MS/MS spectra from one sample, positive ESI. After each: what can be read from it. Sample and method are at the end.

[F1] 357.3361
MZ 55.0551 INT 20 C4H7+
MZ 57.0708 INT 100 C4H9+
MZ 67.0551 INT 18 C5H7+
MZ 69.0707 INT 67 C5H9+
MZ 71.0863 INT 83 C5H11+
MZ 81.0705 INT 47 C6H9+
MZ 83.0862 INT 66 C6H11+
MZ 85.1018 INT 59 C6H13+
MZ 88.0222 INT 10
MZ 93.0705 INT 17 C7H9+
MZ 95.0861 INT 53 C7H11+
MZ 97.0653 INT 21 C6H9O+
MZ 97.1017 INT 62 C7H13+
MZ 107.0859 INT 24 C8H11+
MZ 109.1016 INT 38 C8H13+
MZ 111.0808 INT 15 C7H11O+
MZ 111.1172 INT 28 C8H15+
MZ 115.0756 INT 11 C6H11O2+
MZ 116.0532 INT 56
MZ 121.1014 INT 42 C9H13+
MZ 123.1171 INT 22 C9H15+
MZ 125.0964 INT 20 C8H13O+
MZ 135.1170 INT 50 C10H15+
MZ 139.1120 INT 26 C9H15O+
MZ 149.1326 INT 39 C11H17+
MZ 153.1275 INT 21 C10H17O+
MZ 163.1482 INT 28 C12H19+
MZ 167.1432 INT 12 C11H19O+
MZ 177.1639 INT 21 C13H21+
MZ 181.1587 INT 10 C12H21O+
MZ 191.1800 INT 12 C14H23+
MZ 205.1951 INT 10
MZ 219.2110 INT 9
MZ 229.9730 INT 14
MZ 303.3040 INT 15
MZ 321.3145 INT 10
ID: Ion C22H45O3+, likely [M+H]+ of C22H44O3; structure open. (p = 0.99). tR 0.9 min.

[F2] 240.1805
MZ 59.0501 INT 68 C3H7O+
MZ 60.0534 INT 2
MZ 70.0661 INT 2
MZ 72.0817 INT 1
MZ 84.0452 INT 1
MZ 86.0973 INT 1
MZ 89.0604 INT 4
MZ 102.1283 INT 5
MZ 103.0759 INT 100 C5H11O2+ (*CCOCCOC)
MZ 104.0792 INT 6
MZ 133.0858 INT 2
MZ 147.1017 INT 15 C7H15O3+ (*CCOCCOCCOC)
MZ 148.1050 INT 1
MZ 152.0709 INT 1
MZ 181.0610 INT 5
MZ 195.1135 INT 1
MZ 197.1283 INT 2
MZ 221.0924 INT 2
MZ 221.1292 INT 1
MZ 223.1088 INT 2
MZ 223.1548 INT 4 C10H23O5+ loss of NH3
ID: C10H22O5, seen as [M+NH4]+; assigned to Tetraglyme, COCCOCCOCCOCCOC. (p = 0.97). tR 1.3 min.
Structure candidates for C10H22O5 [M+NH4]+, most likely first: Tetraglyme, COCCOCCOCCOCCOC, p=97%; none of these, p=3%

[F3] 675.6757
MZ 55.0551 INT 19 C4H7+
MZ 57.0708 INT 49 C4H9+
MZ 67.0551 INT 17 C5H7+
MZ 69.0707 INT 58 C5H9+
MZ 71.0863 INT 39 C5H11+
MZ 81.0706 INT 56 C6H9+
MZ 83.0862 INT 94 C6H11+
MZ 85.1019 INT 25 C6H13+
MZ 93.0704 INT 14 C7H9+
MZ 95.0860 INT 67 C7H11+
MZ 97.0653 INT 18 C6H9O+
MZ 97.1017 INT 100 C7H13+
MZ 100.0762 INT 29 C5H10NO+
MZ 107.0858 INT 19 C8H11+
MZ 109.1015 INT 50 C8H13+
MZ 111.0808 INT 26 C7H11O+
MZ 111.1172 INT 59 C8H15+
MZ 114.0917 INT 40 C6H12NO+
MZ 121.1013 INT 41 C9H13+
MZ 123.1170 INT 36 C9H15+
MZ 125.0964 INT 28 C8H13O+
MZ 125.1327 INT 25 C9H17+
MZ 128.1072 INT 29 C7H14NO+
MZ 135.1169 INT 52 C10H15+
MZ 137.1327 INT 14 C10H17+
MZ 139.1118 INT 17 C9H15O+
MZ 142.1228 INT 21 C8H16NO+
MZ 149.1326 INT 36 C11H17+
MZ 163.1482 INT 25 C12H19+
MZ 170.1539 INT 13 C10H20NO+
MZ 177.1639 INT 17 C13H21+
MZ 303.3044 INT 61
MZ 304.3083 INT 13
MZ 321.3151 INT 59
MZ 338.3416 INT 98
MZ 339.3450 INT 19
ID: Composition C44H87N2O2+; not identified further. (p = 0.99). tR 0.9 min.

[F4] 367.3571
MZ 55.0551 INT 18 C4H7+
MZ 57.0708 INT 100 C4H9+
MZ 67.0551 INT 21 C5H7+
MZ 69.0707 INT 53 C5H9+
MZ 71.0863 INT 82 C5H11+
MZ 81.0705 INT 49 C6H9+
MZ 83.0862 INT 65 C6H11+
MZ 85.1018 INT 58 C6H13+
MZ 93.0704 INT 18 C7H9+
MZ 95.0861 INT 56 C7H11+
MZ 97.0653 INT 16 C6H9O+
MZ 97.1017 INT 57 C7H13+
MZ 99.0809 INT 8 C6H11O+
MZ 107.0860 INT 24 C8H11+
MZ 109.1016 INT 35 C8H13+
MZ 111.0808 INT 15 C7H11O+
MZ 111.1172 INT 25 C8H15+
MZ 113.0964 INT 7 C7H13O+
MZ 115.0757 INT 9 C6H11O2+
MZ 121.1015 INT 37 C9H13+
MZ 123.1171 INT 19 C9H15+
MZ 125.0963 INT 18 C8H13O+
MZ 125.1327 INT 7 C9H17+
MZ 135.1170 INT 40 C10H15+
MZ 137.1328 INT 8 C10H17+
MZ 139.1118 INT 20 C9H15O+
MZ 147.1171 INT 7 C11H15+
MZ 149.1326 INT 36 C11H17+
MZ 153.1276 INT 14 C10H17O+
MZ 163.1481 INT 22 C12H19+
MZ 167.1431 INT 8 C11H19O+
MZ 177.1639 INT 13 C13H21+
MZ 191.1793 INT 9 C14H23+
MZ 205.1949 INT 8
MZ 277.2158 INT 7
MZ 331.3357 INT 8
ID: Composition C24H47O2+; not identified further. (p = 1.00). tR 0.9 min.

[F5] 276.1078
MZ 60.0453 INT 1
MZ 81.0343 INT 1
MZ 84.0450 INT 9 C4H6NO+
MZ 96.0449 INT 3
MZ 97.0289 INT 2
MZ 98.0606 INT 7 C5H8NO+
MZ 109.0287 INT 2
MZ 126.0552 INT 32 C6H8NO2+
MZ 127.0389 INT 2
MZ 127.0586 INT 2
MZ 130.0502 INT 2
MZ 138.0551 INT 100 C7H8NO2+
MZ 139.0585 INT 7
MZ 144.0657 INT 25 C6H10NO3+
MZ 145.0691 INT 2
MZ 168.0657 INT 13 C8H10NO3+
MZ 169.0690 INT 1
MZ 186.0763 INT 6 C8H12NO4+ loss of C3H6O3
ID: Composition C11H18NO7+; not identified further. (p = 1.00). tR 1.2 min.

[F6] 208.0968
MZ 59.0501 INT 3
MZ 70.0659 INT 8
MZ 72.0451 INT 3
MZ 84.0451 INT 2
MZ 84.9604 INT 2
MZ 85.0290 INT 3
MZ 87.0448 INT 2
MZ 89.0604 INT 4
MZ 90.0556 INT 2
MZ 93.0705 INT 2
MZ 95.0861 INT 2
MZ 97.0289 INT 2
MZ 99.0446 INT 2
MZ 103.0757 INT 2
MZ 107.0496 INT 2
MZ 107.0862 INT 2
MZ 120.0811 INT 100 C8H10N+ loss of C3H4O3
MZ 121.0845 INT 7
MZ 121.1012 INT 1
MZ 127.0392 INT 2
MZ 128.0709 INT 2
MZ 130.0500 INT 6
MZ 131.0490 INT 2 C9H7O+ loss of C2H7NO2
MZ 135.0810 INT 2
MZ 149.0600 INT 4 C9H9O2+ loss of C2H5NO
MZ 151.0755 INT 6
MZ 162.0913 INT 12 C10H12NO+ loss of CH2O2
MZ 163.0755 INT 22
MZ 166.0864 INT 33 C9H12NO2+ loss of C2H2O
MZ 167.0912 INT 2
MZ 170.0811 INT 2
MZ 181.0973 INT 4
MZ 188.0920 INT 2
MZ 190.0712 INT 7
MZ 191.0698 INT 3
MZ 208.0966 INT 2 C11H14NO3+ precursor
ID: Formula C11H13NO3, ion [M+H]+. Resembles N-acetylphenylalanine (CC(=O)NC(Cc1ccccc1)C(=O)O) but not peak for peak; possibly an isomer. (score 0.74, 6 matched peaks). tR 1.2 min.

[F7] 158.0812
MZ 56.0504 INT 27 C3H6N+
MZ 60.0453 INT 5 C2H6NO+ loss of C5H6O2
MZ 70.0296 INT 4 C3H4NO+ loss of C4H8O2
MZ 70.0659 INT 55 C4H8N+ loss of C3H4O3
MZ 72.0815 INT 11 C4H10N+ loss of C3H2O3
MZ 74.0244 INT 5 C2H4NO2+ loss of C5H8O
MZ 74.0609 INT 5 C3H8NO+ loss of C4H4O2
MZ 84.0450 INT 12 C4H6NO+ loss of C3H6O2
MZ 86.0607 INT 13 C4H8NO+ loss of C3H4O2
MZ 86.0971 INT 14 C5H12N+ loss of C2O3
MZ 87.0558 INT 6
MZ 88.0399 INT 41 C3H6NO2+ loss of C4H6O
MZ 95.0860 INT 21
MZ 97.0652 INT 6 C6H9O+ loss of CH3NO2
MZ 98.0605 INT 41 C5H8NO+ loss of C2H4O2
MZ 99.0082 INT 4
MZ 99.0447 INT 4 C5H7O2+ loss of C2H5NO
MZ 100.0762 INT 5 C5H10NO+ loss of C2H2O2
MZ 102.0554 INT 4 C4H8NO2+ loss of C3H4O
MZ 111.0556 INT 4
MZ 112.0760 INT 47 C6H10NO+ loss of CH2O2
MZ 113.0713 INT 44
MZ 114.0553 INT 19 C5H8NO2+ loss of C2H4O
MZ 114.0914 INT 4 C6H12NO+ loss of CO2
MZ 115.0503 INT 6
MZ 115.0871 INT 7
MZ 116.0709 INT 100 C5H10NO2+ loss of C2H2O
MZ 116.1072 INT 5
MZ 117.0751 INT 5
MZ 126.0548 INT 5 C6H8NO2+ loss of CH4O
MZ 128.0707 INT 9 C6H10NO2+ loss of CH2O
MZ 140.0706 INT 11 C7H10NO2+ loss of H2O
MZ 141.0911 INT 6
MZ 156.0654 INT 4
MZ 156.1019 INT 8
MZ 158.0813 INT 91 C7H12NO3+ precursor
ID: Ion C7H12NO3+, likely [M+H]+ of C7H11NO3; structure open. (p = 0.99). tR 1.3 min.
Structure candidates for C7H11NO3 [M+H]+, most likely first: N-acetylproline, CC(=O)N1CCCC1C(=O)O, p=17%; 2-acetamidopent-3-enoic acid, CC=CC(NC(C)=O)C(=O)O, p=8%; none of these, p=75%

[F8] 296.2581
MZ 55.0551 INT 7 C4H7+
MZ 57.0708 INT 49 C4H9+
MZ 67.0550 INT 25 C5H7+
MZ 69.0707 INT 25 C5H9+
MZ 71.0864 INT 18 C5H11+
MZ 79.0551 INT 8 C6H7+
MZ 81.0706 INT 44 C6H9+
MZ 83.0862 INT 21 C6H11+
MZ 93.0704 INT 15 C7H9+
MZ 95.0861 INT 41 C7H11+
MZ 97.0654 INT 7 C6H9O+
MZ 97.1016 INT 11 C7H13+
MZ 107.0860 INT 17 C8H11+
MZ 109.1016 INT 35 C8H13+
MZ 119.0859 INT 10 C9H11+
MZ 121.1015 INT 31 C9H13+
MZ 123.1172 INT 19 C9H15+
MZ 125.0959 INT 7 C8H13O+
MZ 127.1120 INT 41 C8H15O+
MZ 135.1169 INT 34 C10H15+
MZ 137.1326 INT 9 C10H17+
MZ 138.0550 INT 13
MZ 139.0584 INT 7
MZ 141.1275 INT 16 C9H17O+
MZ 147.1167 INT 7 C11H15+
MZ 149.1323 INT 12 C11H17+
MZ 151.1480 INT 7 C11H19+
MZ 153.1275 INT 31 C10H17O+
MZ 169.1224 INT 16 C10H17O2+
MZ 212.0598 INT 9
MZ 233.2267 INT 16 C17H29+ loss of CH5NO2
MZ 243.2107 INT 8 C18H27+ loss of 2 H2O + NH3
MZ 251.2366 INT 10
MZ 256.2635 INT 100
MZ 261.2217 INT 16 C18H29O+ loss of H2O + NH3
MZ 279.2319 INT 30 C18H31O2+ loss of NH3
ID: Composition C18H34NO2+; not identified further. (p = 1.00). tR 1.1 min.

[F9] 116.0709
MZ 55.0188 INT 2
MZ 55.0552 INT 3
MZ 56.0504 INT 7 C3H6N+ loss of C2H4O2
MZ 57.0344 INT 2
MZ 58.0661 INT 3
MZ 59.9912 INT 3
MZ 62.0247 INT 3
MZ 68.0502 INT 2
MZ 69.0343 INT 7 C4H5O+ loss of CH5NO
MZ 69.0707 INT 2
MZ 70.0296 INT 1
MZ 70.0659 INT 23 C4H8N+ loss of CH2O2
MZ 71.0299 INT 7
MZ 71.0499 INT 6 C4H7O+ loss of CH3NO
MZ 72.0287 INT 1
MZ 72.0452 INT 7 C3H6NO+ loss of C2H4O
MZ 72.0533 INT 1
MZ 72.0816 INT 5 C4H10N+ loss of CO2
MZ 73.0404 INT 3
MZ 73.0475 INT 3
MZ 74.0608 INT 100 C3H8NO+ loss of C2H2O
MZ 74.0972 INT 5
MZ 75.0641 INT 2
MZ 76.0765 INT 1
MZ 84.0452 INT 2
MZ 85.0292 INT 2
MZ 86.0606 INT 2
MZ 88.0222 INT 4
MZ 88.0763 INT 2
MZ 98.0606 INT 5 C5H8NO+ loss of H2O
MZ 99.0447 INT 2
MZ 100.0762 INT 4
MZ 114.0552 INT 2
MZ 114.0917 INT 29
MZ 116.0709 INT 25 C5H10NO2+ precursor
ID: Composition C5H10NO2+; not identified further. May be an in-source fragment. (p = 0.99). tR 1.3 min.

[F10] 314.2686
MZ 57.0708 INT 93 C4H9+
MZ 67.0551 INT 51 C5H7+
MZ 69.0707 INT 56 C5H9+
MZ 70.0659 INT 26
MZ 71.0864 INT 63 C5H11+
MZ 72.0815 INT 29
MZ 81.0706 INT 100 C6H9+
MZ 83.0498 INT 23 C5H7O+
MZ 83.0862 INT 43 C6H11+
MZ 85.1019 INT 34 C6H13+
MZ 86.0971 INT 32
MZ 91.0547 INT 22 C7H7+
MZ 93.0704 INT 31 C7H9+
MZ 95.0861 INT 99 C7H11+
MZ 97.1017 INT 39 C7H13+
MZ 107.0860 INT 43 C8H11+
MZ 109.1016 INT 78 C8H13+
MZ 116.0709 INT 44
MZ 119.0859 INT 25 C9H11+
MZ 121.1015 INT 62 C9H13+
MZ 123.1171 INT 45 C9H15+
MZ 125.0962 INT 26 C8H13O+
MZ 127.1120 INT 36 C8H15O+
MZ 133.1015 INT 32 C10H13+
MZ 135.1170 INT 50 C10H15+
MZ 137.0962 INT 21 C9H13O+
MZ 139.1119 INT 26 C9H15O+
MZ 141.1273 INT 26 C9H17O+
MZ 147.1169 INT 27 C11H15+
MZ 149.1328 INT 23 C11H17+
MZ 226.0695 INT 48
MZ 244.0795 INT 37
MZ 261.2213 INT 38 C18H29O+ loss of 2 H2O + NH3
MZ 277.2165 INT 33
MZ 279.2321 INT 43 C18H31O2+ loss of H2O + NH3
MZ 312.3266 INT 37
ID: Composition C18H36NO3+; not identified further. (p = 1.00). tR 1.2 min.

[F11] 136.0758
MZ 57.0707 INT 1
MZ 67.0550 INT 1 C5H7+ loss of C3H3NO
MZ 69.0707 INT 1 C5H9+ loss of C3HNO
MZ 71.0300 INT 1
MZ 72.0452 INT 1 C3H6NO+ loss of C5H4
MZ 79.0549 INT 1 C6H7+ loss of C2H3NO
MZ 81.0706 INT 13 C6H9+ loss of C2HNO
MZ 91.0548 INT 1 C7H7+ loss of CH3NO
MZ 93.0579 INT 5 C6H7N+•
MZ 93.0705 INT 2 C7H9+ loss of HNCO
MZ 94.0658 INT 2 C6H8N+ loss of C2H2O
MZ 95.0497 INT 10 C6H7O+ loss of C2H3N
MZ 95.0861 INT 9
MZ 100.0760 INT 1
MZ 105.0338 INT 1 C7H5O+ loss of CH5N
MZ 106.0656 INT 1 C7H8N+ loss of CH2O
MZ 107.0858 INT 2
MZ 108.0812 INT 6 C7H10N+ loss of CO
MZ 109.1015 INT 1
MZ 134.0634 INT 2
MZ 136.0758 INT 100 C8H10NO+ precursor
ID: Composition C8H10NO+; not identified further. (p = 0.96). tR 0.8 min.

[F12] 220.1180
MZ 57.0709 INT 3 C4H9+
MZ 69.0707 INT 6 C5H9+
MZ 72.0452 INT 8 C3H6NO+
MZ 72.0816 INT 8
MZ 85.0654 INT 6 C5H9O+
MZ 86.0606 INT 5
MZ 90.0556 INT 100 C3H8NO2+
MZ 91.0591 INT 3
MZ 95.0496 INT 5 C6H7O+
MZ 98.0242 INT 9 C4H4NO2+
MZ 100.0398 INT 3 C4H6NO2+
MZ 101.0237 INT 4
MZ 102.0556 INT 3
MZ 103.0758 INT 9 C5H11O2+ (*C(O)C(C)(C)CO)
MZ 107.0499 INT 3
MZ 116.0346 INT 18 C4H6NO3+ (*C(=O)NCCC(=O)O)
MZ 120.0810 INT 6
MZ 121.0651 INT 10
MZ 124.0759 INT 11 C7H10NO+ loss of C2H8O4
MZ 130.0503 INT 5
MZ 133.0320 INT 5
MZ 138.0918 INT 3
MZ 142.0864 INT 8 C7H12NO2+ loss of C2H6O3
MZ 154.0864 INT 6
MZ 160.0969 INT 3 C7H14NO3+ (*CNC(=O)C(O)C(C)(C)CO)
MZ 166.0863 INT 5 C9H12NO2+ loss of 3 H2O
MZ 174.1125 INT 3 C8H16NO3+ loss of CH2O2
MZ 180.1021 INT 4
MZ 184.0970 INT 35 C9H14NO3+ loss of 2 H2O
MZ 185.1001 INT 3
MZ 200.0924 INT 4
MZ 202.1075 INT 35 C9H16NO4+ loss of H2O
MZ 203.1110 INT 4
MZ 203.1792 INT 4
MZ 208.0462 INT 4
MZ 220.1177 INT 25 C9H18NO5+ precursor
ID: Putatively pantothenic acid (C9H17NO5, [M+H]+): CC(C)(CO)C(O)C(=O)NCCC(=O)O. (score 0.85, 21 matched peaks). tR 1.2 min.

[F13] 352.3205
MZ 55.0551 INT 13 C4H7+
MZ 57.0708 INT 35 C4H9+
MZ 67.0551 INT 43 C5H7+
MZ 69.0707 INT 34 C5H9+
MZ 71.0500 INT 10 C4H7O+
MZ 71.0863 INT 26 C5H11+
MZ 81.0706 INT 91 C6H9+
MZ 83.0497 INT 15 C5H7O+
MZ 83.0862 INT 36 C6H11+
MZ 85.0291 INT 34 C4H5O2+
MZ 85.1018 INT 14 C6H13+
MZ 93.0705 INT 14 C7H9+
MZ 95.0861 INT 100 C7H11+
MZ 97.0654 INT 9 C6H9O+
MZ 97.1017 INT 34 C7H13+
MZ 107.0859 INT 14 C8H11+
MZ 109.1016 INT 68 C8H13+
MZ 111.0807 INT 9 C7H11O+
MZ 111.1172 INT 15 C8H15+
MZ 116.0533 INT 15
MZ 121.1015 INT 27 C9H13+
MZ 123.1171 INT 38 C9H15+
MZ 125.0964 INT 9 C8H13O+
MZ 133.1014 INT 10 C10H13+
MZ 135.1170 INT 27 C10H15+
MZ 137.1327 INT 18 C10H17+
MZ 141.1273 INT 12 C9H17O+
MZ 149.1327 INT 17 C11H17+
MZ 153.1276 INT 8 C10H17O+
MZ 161.1327 INT 11 C12H17+
MZ 163.1481 INT 12 C12H19+
MZ 172.1157 INT 9
MZ 177.1637 INT 9 C13H21+
MZ 312.3261 INT 21
MZ 317.2836 INT 15
MZ 335.2946 INT 39
ID: Ion C22H42NO2+, likely [M+NH4]+ of C22H38O2; structure open. (p = 0.93). tR 1.1 min.

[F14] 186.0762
MZ 58.0661 INT 4
MZ 60.0452 INT 5 C2H6NO+
MZ 70.0659 INT 6 C4H8N+
MZ 72.0816 INT 5 C4H10N+
MZ 81.0343 INT 3
MZ 84.0450 INT 26 C4H6NO+
MZ 84.0812 INT 3
MZ 86.0971 INT 9 C5H12N+ loss of C3O4
MZ 96.0448 INT 8 C5H6NO+ loss of C3H6O3
MZ 97.0289 INT 5 C5H5O2+ loss of C3H7NO2
MZ 98.0605 INT 17 C5H8NO+ loss of C3H4O3
MZ 102.0555 INT 5 C4H8NO2+ loss of C4H4O2
MZ 109.0288 INT 4
MZ 110.0604 INT 3
MZ 112.0761 INT 5 C6H10NO+ loss of C2H2O3
MZ 114.0550 INT 3
MZ 114.0917 INT 3
MZ 115.0869 INT 10
MZ 116.0710 INT 6 C5H10NO2+ loss of C3H2O2
MZ 126.0552 INT 39 C6H8NO2+ loss of C2H4O2
MZ 127.0396 INT 4
MZ 128.0345 INT 5 C5H6NO3+ loss of C3H6O
MZ 128.0457 INT 3
MZ 129.1026 INT 3
MZ 138.0551 INT 100 C7H8NO2+ loss of CH4O2
MZ 139.0589 INT 7
MZ 139.0866 INT 5
MZ 140.0707 INT 15 C7H10NO2+ loss of CH2O2
MZ 140.1073 INT 4
MZ 144.0657 INT 61 C6H10NO3+ loss of C2H2O
MZ 145.0698 INT 3
MZ 159.1129 INT 5
MZ 162.0550 INT 12
MZ 168.0656 INT 21 C8H10NO3+ loss of H2O
MZ 169.0586 INT 4
MZ 186.0761 INT 31 C8H12NO4+ precursor
ID: Composition C8H12NO4+; not identified further. Likely class: Organooxygen compounds. (p = 1.00). tR 1.3 min.

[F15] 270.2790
MZ 55.0551 INT 3 C4H7+
MZ 57.0708 INT 10 C4H9+
MZ 67.0551 INT 4 C5H7+
MZ 69.0707 INT 10 C5H9+
MZ 70.0659 INT 3
MZ 71.0863 INT 6 C5H11+
MZ 81.0705 INT 8 C6H9+
MZ 83.0863 INT 9 C6H11+
MZ 85.1019 INT 5 C6H13+
MZ 86.0970 INT 4
MZ 88.0763 INT 7
MZ 93.0705 INT 3 C7H9+
MZ 95.0861 INT 10 C7H11+
MZ 97.0654 INT 3 C6H9O+
MZ 97.1018 INT 8 C7H13+
MZ 99.0808 INT 5 C6H11O+
MZ 102.0918 INT 5
MZ 107.0861 INT 4 C8H11+
MZ 109.1016 INT 7 C8H13+
MZ 111.1172 INT 3 C8H15+
MZ 113.0966 INT 3 C7H13O+
MZ 116.0709 INT 15
MZ 121.1015 INT 6 C9H13+
MZ 123.1169 INT 3 C9H15+
MZ 125.0963 INT 7 C8H13O+
MZ 128.1072 INT 5
MZ 135.1169 INT 6 C10H15+
MZ 140.0708 INT 3
MZ 149.1328 INT 4
MZ 184.1082 INT 7
MZ 227.0814 INT 4
MZ 228.2323 INT 42 C14H30NO+ loss of C3H6
MZ 229.2357 INT 8
MZ 255.0767 INT 4
MZ 268.2637 INT 9
MZ 270.2792 INT 100 C17H36NO+ precursor
ID: Composition C17H36NO+; not identified further. (p = 0.98). tR 1.1 min.

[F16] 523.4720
MZ 55.0552 INT 17 C4H7+
MZ 57.0708 INT 95 C4H9+
MZ 58.0741 INT 4
MZ 67.0551 INT 27 C5H7+
MZ 69.0707 INT 55 C5H9+
MZ 70.0659 INT 4
MZ 70.0741 INT 3
MZ 71.0863 INT 84 C5H11+
MZ 72.0897 INT 4
MZ 81.0706 INT 85 C6H9+
MZ 82.0738 INT 5
MZ 83.0862 INT 59 C6H11+
MZ 84.0895 INT 4
MZ 85.0654 INT 5 C5H9O+
MZ 85.1018 INT 54 C6H13+
MZ 86.0969 INT 3
MZ 86.1052 INT 2
MZ 89.0603 INT 7
MZ 95.0861 INT 100 C7H11+
MZ 96.0895 INT 7
MZ 97.1017 INT 59 C7H13+
MZ 98.1052 INT 3
MZ 99.0811 INT 3
MZ 109.1016 INT 66 C8H13+
MZ 110.1048 INT 4
MZ 111.1172 INT 32 C8H15+
MZ 112.1206 INT 2
MZ 123.1171 INT 38 C9H15+
MZ 124.1205 INT 4
MZ 125.1325 INT 5 C9H17+
MZ 133.0862 INT 3
MZ 137.1326 INT 22 C10H17+
MZ 138.1361 INT 3
MZ 151.1483 INT 7 C11H19+
MZ 193.1953 INT 3
MZ 523.4736 INT 20 C33H63O4+ precursor
ID: Ion C33H63O4+, likely [M+H-H2O]+ of C33H64O5; structure open. Likely class: Glycerolipids. (p = 0.94). tR 1.2 min.

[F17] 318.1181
MZ 57.0708 INT 3
MZ 60.0453 INT 3
MZ 72.0815 INT 4
MZ 74.0972 INT 3
MZ 84.0451 INT 27 C4H6NO+
MZ 85.0291 INT 2
MZ 86.0971 INT 6 C5H12N+
MZ 95.0861 INT 2
MZ 98.0606 INT 8 C5H8NO+
MZ 102.0555 INT 6 C4H8NO2+
MZ 108.0449 INT 18 C6H6NO+
MZ 109.0288 INT 4
MZ 109.1014 INT 2
MZ 114.0551 INT 3
MZ 116.0709 INT 4
MZ 126.0552 INT 100 C6H8NO2+
MZ 126.0915 INT 4 C7H12NO+
MZ 127.0587 INT 6
MZ 130.0501 INT 15 C5H8NO3+
MZ 138.0552 INT 17 C7H8NO2+
MZ 140.0707 INT 3
MZ 144.0657 INT 4
MZ 148.0608 INT 3
MZ 150.0555 INT 3
MZ 156.0662 INT 2
MZ 159.0763 INT 2
MZ 168.0657 INT 44 C8H10NO3+
MZ 169.0694 INT 3
MZ 172.0600 INT 2
MZ 174.0765 INT 2
MZ 186.0759 INT 5 C8H12NO4+
MZ 214.0714 INT 3
MZ 226.0695 INT 3
MZ 244.0789 INT 3
MZ 316.0995 INT 5
MZ 318.1190 INT 4 C13H20NO8+ precursor
ID: Composition C13H20NO8+; not identified further. (p = 1.00). tR 1.3 min.

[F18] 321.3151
MZ 55.0551 INT 29 C4H7+
MZ 57.0708 INT 47 C4H9+
MZ 67.0550 INT 34 C5H7+
MZ 69.0707 INT 87 C5H9+
MZ 71.0499 INT 7 C4H7O+
MZ 71.0863 INT 31 C5H11+
MZ 81.0705 INT 70 C6H9+
MZ 83.0862 INT 100 C6H11+
MZ 85.0653 INT 7 C5H9O+
MZ 85.1019 INT 20 C6H13+
MZ 93.0704 INT 15 C7H9+
MZ 95.0860 INT 91 C7H11+
MZ 97.0654 INT 9 C6H9O+
MZ 97.1016 INT 94 C7H13+
MZ 99.0808 INT 7 C6H11O+
MZ 107.0859 INT 16 C8H11+
MZ 109.1015 INT 61 C8H13+
MZ 111.0807 INT 9 C7H11O+
MZ 111.1171 INT 51 C8H15+
MZ 121.1014 INT 46 C9H13+
MZ 123.1170 INT 37 C9H15+
MZ 125.1325 INT 13 C9H17+
MZ 135.1169 INT 40 C10H15+
MZ 137.1325 INT 17 C10H17+
MZ 149.0233 INT 7
MZ 149.1326 INT 28 C11H17+
MZ 151.1483 INT 10 C11H19+
MZ 163.1482 INT 16 C12H19+
MZ 177.1637 INT 10 C13H21+
MZ 191.1785 INT 7
MZ 205.1948 INT 7 C15H25+
MZ 281.0515 INT 7
MZ 299.0613 INT 16
MZ 303.3044 INT 45
MZ 304.3077 INT 12
MZ 321.3152 INT 69 C22H41O+ precursor
ID: Composition C22H41O+; not identified further. May be an in-source fragment. (p = 1.00). tR 0.9 min.

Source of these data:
Organism: Streptomyces nojiriensis
Acquired on: Q Exactive HF
Genotype: wild type
Material: culture extract
Genome: CP071139
Strain: JCM 3382
Dataset: LC-MS/MS analaysis of Streptomyces nojiriensis JCM 3382 for secondary metabolite screening
Keywords: Streptomyces nojiriensis JCM 3382, antibiotics, nojirimycin, biosynthetic gene cluster, secondary metabolism, comparative genomics
